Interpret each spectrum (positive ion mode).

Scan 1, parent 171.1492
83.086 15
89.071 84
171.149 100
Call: C9H19N2O+; most likely C9H18N2O as [M+H]+. No structure assigned. (p = 0.94). It comes off at 333 s.
Candidates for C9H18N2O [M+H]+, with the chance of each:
0.08 2-amino-N-cyclohexylpropanamide, CC(N)C(=O)NC1CCCCC1
0.04 2-(methylamino)-N-(1-methylcyclopentyl)acetamide, CNCC(=O)NC1(C)CCCC1
0.04 1-Cyclohexyl-3-ethylurea, CCNC(=O)NC1CCCCC1
0.84 other
Peak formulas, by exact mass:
171.149 precursor
89.071 C3H9N2O+ (loss of C6H10)
83.086 C6H11+ (loss of C3H8N2O)

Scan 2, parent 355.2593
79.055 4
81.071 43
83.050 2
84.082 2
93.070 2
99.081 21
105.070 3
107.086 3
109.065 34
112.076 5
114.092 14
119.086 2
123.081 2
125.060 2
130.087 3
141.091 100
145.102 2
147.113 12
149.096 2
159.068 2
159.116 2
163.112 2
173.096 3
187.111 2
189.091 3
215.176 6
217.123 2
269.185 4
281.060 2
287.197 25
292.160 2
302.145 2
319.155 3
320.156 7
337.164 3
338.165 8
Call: C19H35N2O4+; most likely C19H34N2O4 as [M+H]+. No structure assigned. (p = 0.95). It comes off at 312 s.
Peak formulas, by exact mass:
287.197 C14H27N2O4+ (loss of C5H8)
215.176 C11H23N2O2+
147.113 C6H15N2O2+
141.091 C8H13O2+
114.092 C6H12NO+
112.076 C6H10NO+
109.065 C7H9O+
99.081 C6H11O+
81.071 C6H9+
79.055 C6H7+

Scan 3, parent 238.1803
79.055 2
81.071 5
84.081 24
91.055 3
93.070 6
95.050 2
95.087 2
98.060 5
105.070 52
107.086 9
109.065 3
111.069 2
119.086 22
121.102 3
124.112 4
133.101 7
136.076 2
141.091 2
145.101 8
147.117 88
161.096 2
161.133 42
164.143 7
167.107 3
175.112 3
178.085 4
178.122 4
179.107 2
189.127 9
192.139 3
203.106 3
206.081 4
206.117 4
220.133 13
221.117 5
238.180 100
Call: Ion formula C14H24NO2+; adduct and structure open. (p = 0.99). It comes off at 310 s.
Peak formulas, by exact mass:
238.180 precursor
189.127 C13H17O+ (loss of CH7NO)
178.122 C11H16NO+ (loss of C3H8O)
164.143 C11H18N+ (loss of C3H6O2)
161.133 C12H17+ (loss of C2H7NO2)
147.117 C11H15+ (loss of C3H9NO2)
145.101 C11H13+ (loss of C3H11NO2)
124.112 C8H14N+
119.086 C9H11+
107.086 C8H11+
105.070 C8H9+
98.060 C5H8NO+
93.070 C7H9+
84.081 C5H10N+
81.071 C6H9+

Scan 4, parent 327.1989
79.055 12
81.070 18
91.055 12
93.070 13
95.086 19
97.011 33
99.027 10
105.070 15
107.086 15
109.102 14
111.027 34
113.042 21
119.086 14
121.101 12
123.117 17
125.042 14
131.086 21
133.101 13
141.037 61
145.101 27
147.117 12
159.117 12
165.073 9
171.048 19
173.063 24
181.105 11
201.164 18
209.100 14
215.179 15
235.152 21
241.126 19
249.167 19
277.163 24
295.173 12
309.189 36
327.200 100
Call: Ion formula C18H31O3S+; adduct and structure open. (p = 0.95). It comes off at 316 s.
Peak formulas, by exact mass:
327.200 precursor
309.189 C18H29O2S+ (loss of H2O)
295.173 C17H27O2S+ (loss of CH4O)
277.163 C17H25OS+ (loss of CH6O2)
249.167 C16H25S+ (loss of C2H6O3)
241.126 C13H21O2S+ (loss of C5H10O)
235.152 C15H23S+ (loss of C3H8O3)
215.179 C16H23+
209.100 C12H17OS+
201.164 C15H21+
181.105 C11H17S+
173.063 C8H13O2S+
171.048 C8H11O2S+
165.073 C10H13S+
159.117 C12H15+
147.117 C11H15+
145.101 C11H13+
141.037 C7H9OS+
131.086 C10H11+
125.042 C7H9S+
123.117 C9H15+
121.101 C9H13+
119.086 C9H11+
113.042 C6H9S+
111.027 C6H7S+
109.102 C8H13+
107.086 C8H11+
105.070 C8H9+
99.027 C5H7S+
97.011 C5H5S+
95.086 C7H11+
93.070 C7H9+
91.055 C7H7+
81.070 C6H9+
79.055 C6H7+

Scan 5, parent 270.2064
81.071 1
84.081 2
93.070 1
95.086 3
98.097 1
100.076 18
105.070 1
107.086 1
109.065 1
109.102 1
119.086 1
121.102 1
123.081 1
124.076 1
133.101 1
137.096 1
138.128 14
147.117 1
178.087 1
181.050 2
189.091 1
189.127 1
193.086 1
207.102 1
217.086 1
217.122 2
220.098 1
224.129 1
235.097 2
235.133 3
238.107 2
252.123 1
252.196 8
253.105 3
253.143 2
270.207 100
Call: Ion formula C15H28NO3+; adduct and structure open. (p = 0.91). It comes off at 296 s.
Peak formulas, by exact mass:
270.207 precursor
252.196 C15H26NO2+ (loss of H2O)
147.117 C11H15+
138.128 C9H16N+
137.096 C9H13O+
124.076 C7H10NO+
123.081 C8H11O+
121.102 C9H13+
119.086 C9H11+
109.102 C8H13+
109.065 C7H9O+
107.086 C8H11+
105.070 C8H9+
100.076 C5H10NO+
98.097 C6H12N+
95.086 C7H11+
93.070 C7H9+
84.081 C5H10N+
81.071 C6H9+

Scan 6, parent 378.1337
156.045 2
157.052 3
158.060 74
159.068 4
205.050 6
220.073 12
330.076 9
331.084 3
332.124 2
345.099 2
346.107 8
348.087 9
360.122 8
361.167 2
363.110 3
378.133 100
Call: Ion formula C22H20NO5+; adduct and structure open. (p = 0.96). It comes off at 314 s.
Peak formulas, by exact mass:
378.133 precursor
348.087 C20H14NO5+ (loss of C2H6)
330.076 C20H12NO4+ (loss of C2H8O)
220.073 C12H12O4+•
205.050 C11H9O4+
158.060 C10H8NO+

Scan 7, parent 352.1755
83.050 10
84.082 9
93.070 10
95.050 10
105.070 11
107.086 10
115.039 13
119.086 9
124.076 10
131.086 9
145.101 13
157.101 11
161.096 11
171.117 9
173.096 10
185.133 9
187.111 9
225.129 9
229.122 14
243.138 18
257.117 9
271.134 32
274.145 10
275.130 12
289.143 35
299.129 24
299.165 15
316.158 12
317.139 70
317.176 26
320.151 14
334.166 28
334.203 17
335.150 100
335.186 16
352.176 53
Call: Ion formula C18H26NO6+; adduct and structure open. (p = 1.00). It comes off at 317 s.
Peak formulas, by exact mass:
352.176 precursor
335.150 C18H23O6+ (loss of NH3)
334.166 C18H24NO5+ (loss of H2O)
320.151 C17H22NO5+ (loss of CH4O)
317.139 C18H21O5+ (loss of H2O + NH3)
299.129 C18H19O4+ (loss of 2 H2O + NH3)
289.143 C17H21O4+ (loss of CH5NO2)
274.145 C16H20NO3+ (loss of C2H6O3)
271.134 C17H19O3+ (loss of CH7NO3)
243.138 C16H19O2+
229.122 C15H17O2+
225.129 C16H17O+
185.133 C14H17+
173.096 C12H13O+
171.117 C13H15+
161.096 C11H13O+
157.101 C12H13+
145.101 C11H13+
131.086 C10H11+
119.086 C9H11+
115.039 C5H7O3+
107.086 C8H11+
105.070 C8H9+
95.050 C6H7O+
93.070 C7H9+
83.050 C5H7O+

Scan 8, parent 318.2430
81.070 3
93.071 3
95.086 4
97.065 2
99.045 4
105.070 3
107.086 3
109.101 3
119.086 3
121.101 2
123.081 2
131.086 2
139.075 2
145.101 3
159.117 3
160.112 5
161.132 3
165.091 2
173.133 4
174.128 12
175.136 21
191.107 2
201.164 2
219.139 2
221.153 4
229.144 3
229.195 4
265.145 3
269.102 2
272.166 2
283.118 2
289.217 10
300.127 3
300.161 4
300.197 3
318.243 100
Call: Ion formula C20H32NO2+; adduct and structure open. (p = 0.96). It comes off at 323 s.
Peak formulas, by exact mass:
318.243 precursor
289.217 C19H29O2+ (loss of CH3N)
229.195 C17H25+ (loss of C3H7NO2)
219.139 C14H19O2+ (loss of C6H13N)
201.164 C15H21+
191.107 C12H15O2+
175.136 C12H17N+•
174.128 C12H16N+
173.133 C13H17+
165.091 C10H13O2+
161.132 C12H17+
160.112 C11H14N+
159.117 C12H15+
145.101 C11H13+
139.075 C8H11O2+
131.086 C10H11+
123.081 C8H11O+
121.101 C9H13+
119.086 C9H11+
109.101 C8H13+
107.086 C8H11+
105.070 C8H9+
99.045 C5H7O2+
97.065 C6H9O+
95.086 C7H11+
93.071 C7H9+
81.070 C6H9+

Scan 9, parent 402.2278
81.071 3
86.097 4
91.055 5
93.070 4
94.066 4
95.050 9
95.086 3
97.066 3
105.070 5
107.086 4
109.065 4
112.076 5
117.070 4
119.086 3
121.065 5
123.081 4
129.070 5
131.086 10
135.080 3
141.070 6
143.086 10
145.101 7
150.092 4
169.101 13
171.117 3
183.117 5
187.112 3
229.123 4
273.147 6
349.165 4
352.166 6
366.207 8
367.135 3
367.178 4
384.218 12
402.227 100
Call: Ion formula C23H32NO5+; adduct and structure open. (p = 1.00). It comes off at 336 s.
Peak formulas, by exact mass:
402.227 precursor
384.218 C23H30NO4+ (loss of H2O)
366.207 C23H28NO3+ (loss of 2 H2O)
229.123 C15H17O2+
187.112 C13H15O+
183.117 C14H15+
171.117 C13H15+
169.101 C13H13+
150.092 C9H12NO+
145.101 C11H13+
143.086 C11H11+
141.070 C11H9+
135.080 C9H11O+
131.086 C10H11+
129.070 C10H9+
123.081 C8H11O+
121.065 C8H9O+
119.086 C9H11+
117.070 C9H9+
112.076 C6H10NO+
109.065 C7H9O+
107.086 C8H11+
105.070 C8H9+
97.066 C6H9O+
95.086 C7H11+
95.050 C6H7O+
94.066 C6H8N+
93.070 C7H9+
91.055 C7H7+
86.097 C5H12N+
81.071 C6H9+

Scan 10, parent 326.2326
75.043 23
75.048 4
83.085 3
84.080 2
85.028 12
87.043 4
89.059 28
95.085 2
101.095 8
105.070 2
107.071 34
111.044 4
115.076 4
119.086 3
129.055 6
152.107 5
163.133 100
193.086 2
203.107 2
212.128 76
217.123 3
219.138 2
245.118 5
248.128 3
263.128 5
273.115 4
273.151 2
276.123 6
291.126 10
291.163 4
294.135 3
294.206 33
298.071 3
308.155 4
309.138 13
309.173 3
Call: Ion formula C18H32NO4+; adduct and structure open. (p = 0.99). It comes off at 303 s.
Peak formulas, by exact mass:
294.206 C17H28NO3+ (loss of CH4O)
212.128 C11H18NO3+
163.133 C8H19O3+
152.107 C9H14NO+
129.055 C6H9O3+
107.071 C4H11O3+
101.095 C6H13O+
85.028 C4H5O2+
75.043 C3H7O2+

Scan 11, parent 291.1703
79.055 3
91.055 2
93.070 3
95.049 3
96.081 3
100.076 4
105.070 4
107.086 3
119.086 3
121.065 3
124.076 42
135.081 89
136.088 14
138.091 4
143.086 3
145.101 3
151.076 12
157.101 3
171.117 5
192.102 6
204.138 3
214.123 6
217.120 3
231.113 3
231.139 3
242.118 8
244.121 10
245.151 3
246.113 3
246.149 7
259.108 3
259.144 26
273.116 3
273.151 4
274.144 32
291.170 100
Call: Tentative composition C16H23N2O3+. (p = 0.86). It comes off at 327 s.
Peak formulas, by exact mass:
291.170 precursor
274.144 C16H20NO3+ (loss of NH3)
259.144 C15H19N2O2+ (loss of CH4O)
246.149 C15H20NO2+ (loss of CH3NO)
244.121 C14H16N2O2+•
242.118 C15H16NO2+ (loss of CH7NO)
214.123 C14H16NO+ (loss of C2H7NO2)
192.102 C11H14NO2+ (loss of C5H9NO)
171.117 C13H15+
151.076 C9H11O2+
136.088 C9H12O+•
135.081 C9H11O+
124.076 C7H10NO+
105.070 C8H9+
100.076 C5H10NO+

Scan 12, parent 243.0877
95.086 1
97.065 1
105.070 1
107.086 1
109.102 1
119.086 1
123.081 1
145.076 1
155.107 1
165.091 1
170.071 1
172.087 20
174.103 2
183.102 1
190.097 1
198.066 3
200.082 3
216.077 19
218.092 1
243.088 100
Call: [M+H]+, C12H10N4O2, Cc1cc2nc3nc(O)nc(O)c3nc2cc1C, lumichrome [level 2]. Belongs to Organoheterocyclic compounds / Pteridines and derivatives. It comes off at 315 s.
Peak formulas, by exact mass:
243.088 precursor
216.077 C11H10N3O2+ (loss of HCN)
200.082 C11H10N3O+ (loss of HNCO)
198.066 C11H8N3O+ (loss of CH3NO)
172.087 C10H10N3+ (loss of C2HNO2)

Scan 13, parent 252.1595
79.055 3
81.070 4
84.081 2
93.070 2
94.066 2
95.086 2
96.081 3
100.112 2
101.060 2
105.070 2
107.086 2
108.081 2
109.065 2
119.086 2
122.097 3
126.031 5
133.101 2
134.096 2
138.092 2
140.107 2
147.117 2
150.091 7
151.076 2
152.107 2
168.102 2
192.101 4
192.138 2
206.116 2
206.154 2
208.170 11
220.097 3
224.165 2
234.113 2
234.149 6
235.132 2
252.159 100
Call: Ion formula C14H22NO3+; adduct and structure open. (p = 0.98). It comes off at 327 s.
Peak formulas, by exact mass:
252.159 precursor
234.149 C14H20NO2+ (loss of H2O)
224.165 C13H22NO2+ (loss of CO)
208.170 C13H22NO+ (loss of CO2)
206.154 C13H20NO+ (loss of CH2O2)
192.101 C11H14NO2+ (loss of C3H8O)
168.102 C9H14NO2+ (loss of C5H8O)
152.107 C9H14NO+
151.076 C9H11O2+
150.091 C9H12NO+
147.117 C11H15+
140.107 C8H14NO+
138.092 C8H12NO+
134.096 C9H12N+
126.031 C6H6O3+•
122.097 C8H12N+
119.086 C9H11+
109.065 C7H9O+
108.081 C7H10N+
107.086 C8H11+
105.070 C8H9+
101.060 C5H9O2+
100.112 C6H14N+
96.081 C6H10N+
95.086 C7H11+
94.066 C6H8N+
93.070 C7H9+
84.081 C5H10N+
81.070 C6H9+
79.055 C6H7+

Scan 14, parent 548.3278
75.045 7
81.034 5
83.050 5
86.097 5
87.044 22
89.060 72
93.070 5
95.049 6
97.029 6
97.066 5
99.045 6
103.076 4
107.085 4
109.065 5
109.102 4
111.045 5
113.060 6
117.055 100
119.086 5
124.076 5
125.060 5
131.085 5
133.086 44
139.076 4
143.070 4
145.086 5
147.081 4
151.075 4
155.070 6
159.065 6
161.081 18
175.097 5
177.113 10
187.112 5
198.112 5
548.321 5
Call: C23H50NO13+; most likely C23H46O13 as [M+NH4]+. No structure assigned. (p = 0.94). It comes off at 299 s.
Candidates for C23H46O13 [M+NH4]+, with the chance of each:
0.26 COC(=O)COCCOCCOCCOCCOCCOCCOCCOCCOCCOCCO
0.20 O=C(O)CCOCCOCCOCCOCCOCCOCCOCCOCCOCCOCCO
0.54 other
Peak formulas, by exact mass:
198.112 C10H16NO3+
187.112 C13H15O+
177.113 C8H17O4+
175.097 C8H15O4+
161.081 C7H13O4+
159.065 C7H11O4+
155.070 C8H11O3+
145.086 C7H13O3+
143.070 C7H11O3+
139.076 C8H11O2+
131.085 C10H11+
125.060 C7H9O2+
119.086 C9H11+
117.055 C5H9O3+
113.060 C6H9O2+
111.045 C6H7O2+
109.102 C8H13+
109.065 C7H9O+
99.045 C5H7O2+
97.066 C6H9O+
97.029 C5H5O2+
95.049 C6H7O+
93.070 C7H9+
89.060 C4H9O2+
87.044 C4H7O2+
83.050 C5H7O+
81.034 C5H5O+
75.045 C3H7O2+

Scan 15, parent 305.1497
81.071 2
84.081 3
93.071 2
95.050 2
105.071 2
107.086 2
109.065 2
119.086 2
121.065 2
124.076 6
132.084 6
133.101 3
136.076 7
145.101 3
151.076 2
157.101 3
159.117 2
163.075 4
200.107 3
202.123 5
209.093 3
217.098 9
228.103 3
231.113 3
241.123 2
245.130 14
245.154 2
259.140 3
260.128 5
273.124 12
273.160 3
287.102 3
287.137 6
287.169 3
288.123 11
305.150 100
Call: C16H21N2O4+; most likely C16H20N2O4 as [M+H]+. No structure assigned. (p = 0.84). It comes off at 305 s.
Peak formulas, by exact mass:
305.150 precursor
288.123 C16H18NO4+ (loss of NH3)
273.124 C15H17N2O3+ (loss of CH4O)
260.128 C15H18NO3+ (loss of CH3NO)
245.130 C14H17N2O2+ (loss of C2H4O2)
231.113 C13H15N2O2+ (loss of C3H6O2)
228.103 C14H14NO2+ (loss of C2H7NO2)
217.098 C12H13N2O2+ (loss of C4H8O2)
209.093 C10H13N2O3+ (loss of C6H8O)
202.123 C13H16NO+
200.107 C13H14NO+
163.075 C10H11O2+
159.117 C12H15+
157.101 C12H13+
151.076 C9H11O2+
145.101 C11H13+
136.076 C8H10NO+
124.076 C7H10NO+
121.065 C8H9O+
119.086 C9H11+
109.065 C7H9O+
107.086 C8H11+
105.071 C8H9+
95.050 C6H7O+
93.071 C7H9+
84.081 C5H10N+
81.071 C6H9+

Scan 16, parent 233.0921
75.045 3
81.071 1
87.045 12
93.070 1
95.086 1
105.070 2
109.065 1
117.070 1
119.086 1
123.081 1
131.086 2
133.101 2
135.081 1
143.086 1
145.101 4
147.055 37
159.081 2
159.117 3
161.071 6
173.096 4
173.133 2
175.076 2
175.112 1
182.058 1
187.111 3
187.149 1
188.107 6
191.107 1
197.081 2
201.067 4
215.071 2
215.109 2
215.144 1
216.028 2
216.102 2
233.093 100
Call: C12H13N2O3+; most likely C12H12N2O3 as [M+H]+. No structure assigned. (p = 0.92). It comes off at 325 s.
Candidates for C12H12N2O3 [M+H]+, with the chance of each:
0.23 methyl 3-(4-oxoquinazolin-3-yl)propanoate, COC(=O)CCn1cnc2ccccc2c1=O
0.77 other
Peak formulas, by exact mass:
233.093 precursor
201.067 C11H9N2O2+ (loss of CH4O)
175.076 C11H11O2+ (loss of CH2N2O)
161.071 C9H9N2O+ (loss of C3H4O2)
159.081 C11H11O+ (loss of CH2N2O2)
147.055 C8H7N2O+ (loss of C4H6O2)
145.101 C11H13+ (loss of CN2O3)
131.086 C10H11+
105.070 C8H9+
87.045 C4H7O2+
75.045 C3H7O2+

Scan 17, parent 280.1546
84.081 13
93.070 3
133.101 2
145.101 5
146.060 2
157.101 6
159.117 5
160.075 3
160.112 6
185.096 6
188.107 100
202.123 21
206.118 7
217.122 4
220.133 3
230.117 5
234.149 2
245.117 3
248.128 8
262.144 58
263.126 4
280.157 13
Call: Ion formula C15H22NO4+; adduct and structure open. (p = 1.00). It comes off at 335 s.
Peak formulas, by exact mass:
280.157 precursor
262.144 C15H20NO3+ (loss of H2O)
248.128 C14H18NO3+ (loss of CH4O)
230.117 C14H16NO2+ (loss of CH6O2)
217.122 C14H17O2+ (loss of CH5NO2)
206.118 C12H16NO2+ (loss of C3H6O2)
202.123 C13H16NO+ (loss of C2H6O3)
188.107 C12H14NO+ (loss of C3H8O3)
185.096 C13H13O+ (loss of C2H9NO3)
160.112 C11H14N+
159.117 C12H15+
157.101 C12H13+
145.101 C11H13+
84.081 C5H10N+

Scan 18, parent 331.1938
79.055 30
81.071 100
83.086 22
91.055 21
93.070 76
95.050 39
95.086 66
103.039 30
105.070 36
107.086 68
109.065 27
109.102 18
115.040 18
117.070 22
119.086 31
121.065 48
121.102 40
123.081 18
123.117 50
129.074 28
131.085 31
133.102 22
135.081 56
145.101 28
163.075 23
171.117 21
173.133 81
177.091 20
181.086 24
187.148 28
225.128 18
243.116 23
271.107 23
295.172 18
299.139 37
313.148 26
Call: Level 4: C17H31O4S+. It comes off at 324 s.
Peak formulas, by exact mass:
187.148 C14H19+
181.086 C10H13O3+
177.091 C11H13O2+
173.133 C13H17+
171.117 C13H15+
163.075 C10H11O2+
145.101 C11H13+
135.081 C9H11O+
131.085 C10H11+
129.074 C7H13S+
123.117 C9H15+
123.081 C8H11O+
121.102 C9H13+
121.065 C8H9O+
119.086 C9H11+
117.070 C9H9+
115.040 C5H7O3+
109.102 C8H13+
109.065 C7H9O+
107.086 C8H11+
105.070 C8H9+
103.039 C4H7O3+
95.086 C7H11+
95.050 C6H7O+
93.070 C7H9+
91.055 C7H7+
83.086 C6H11+
81.071 C6H9+
79.055 C6H7+

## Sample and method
Source given for the study: environmental samples
Instrument: Q Exactive
Setting: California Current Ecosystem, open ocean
Extract: solid-phase extraction, PPL cartridge
Material: seawater dissolved organic matter
Study: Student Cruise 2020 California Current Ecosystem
